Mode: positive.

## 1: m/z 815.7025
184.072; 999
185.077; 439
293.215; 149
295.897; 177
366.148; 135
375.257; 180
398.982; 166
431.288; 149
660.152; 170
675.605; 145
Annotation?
Fragments are those of a sphingomyelin. Mass fits SM 42:1;O2, C47H95N2O6P, as [M+H]+. Only the total of carbons and double bonds is known. Observed at 392 s.
Annotated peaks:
- m/z 675.605 C40H84O5P+

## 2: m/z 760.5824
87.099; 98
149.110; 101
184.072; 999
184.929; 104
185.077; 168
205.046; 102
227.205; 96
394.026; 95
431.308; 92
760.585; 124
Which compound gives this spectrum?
Lipid: PC 34:1 (C42H82NO8P, [M+H]+). Observed at 396 s.
Annotated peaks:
- m/z 205.046 C4H14O7P+
- m/z 760.585 C42H83NO8P+ (precursor)

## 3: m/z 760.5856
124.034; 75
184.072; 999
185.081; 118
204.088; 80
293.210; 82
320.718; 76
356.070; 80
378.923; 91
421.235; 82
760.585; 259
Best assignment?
phosphatidylcholine; PC 34:1; C42H82NO8P; [M+H]+. Observed at 427 s.
Annotated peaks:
- m/z 185.081 C9H13O4+
- m/z 293.210 C18H29O3+
- m/z 421.235 C20H38O7P+
- m/z 760.585 C42H83NO8P+ (precursor)

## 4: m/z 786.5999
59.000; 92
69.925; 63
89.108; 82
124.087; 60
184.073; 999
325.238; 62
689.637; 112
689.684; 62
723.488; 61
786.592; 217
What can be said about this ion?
Lipid: PC 36:2 (C44H84NO8P, [M+H]+). Sum composition; the individual chains are not resolved. Observed at 641 s.
Annotated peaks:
- m/z 325.238 C19H33O4+
- m/z 786.592 C44H85NO8P+ (precursor)

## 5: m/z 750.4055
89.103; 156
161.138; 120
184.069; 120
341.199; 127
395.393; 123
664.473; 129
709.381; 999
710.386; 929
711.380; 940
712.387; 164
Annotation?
Formula only (level 4): ion C42H50F2N9O2+; adduct uncertain. Observed at 649 s.
Annotated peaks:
- m/z 709.381 C40H47F2N8O2+ (C2H3N lost)
- m/z 710.386 C40H48F2N8O2+•

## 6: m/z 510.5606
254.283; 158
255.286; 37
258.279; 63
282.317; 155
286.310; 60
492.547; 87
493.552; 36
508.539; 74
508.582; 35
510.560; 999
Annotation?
The ion is C34H72NO+. Observed at 687 s.
Chance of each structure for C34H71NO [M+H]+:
- N-hexadecyl-N-octadecylhydroxylamine, CCCCCCCCCCCCCCCCCCN(O)CCCCCCCCCCCCCCCC: 18%
- 1-(octadecylamino)hexadecan-2-ol, CCCCCCCCCCCCCCCCCCNCC(O)CCCCCCCCCCCCCC: 10%
- N,N-di(heptadecyl)hydroxylamine, CCCCCCCCCCCCCCCCCN(O)CCCCCCCCCCCCCCCCC: 6%
- something else: 66%
Annotated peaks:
- m/z 254.283 C17H36N+
- m/z 258.279 C16H36NO+
- m/z 282.317 C19H40N+
- m/z 286.310 C18H40NO+
- m/z 492.547 C34H70N+ (H2O lost)
- m/z 510.560 C34H72NO+ (precursor)

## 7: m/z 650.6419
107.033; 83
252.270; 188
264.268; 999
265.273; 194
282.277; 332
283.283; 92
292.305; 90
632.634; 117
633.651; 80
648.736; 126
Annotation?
Lipid: Cer 18:1;O2/24:0 (C42H83NO3, [M+H]+). Observed at 713 s.
Annotated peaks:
- m/z 264.268 C18H34N+
- m/z 282.277 C18H36NO+
- m/z 632.634 C42H82NO2+ (H2O lost)

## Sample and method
Study organism: Pseudomonas aeruginosa group
Acquired on: maXis
Run details: material: sputum culture in artificial CF medium; setting: pH 5
Data set: WinCF pH Experiments
Repository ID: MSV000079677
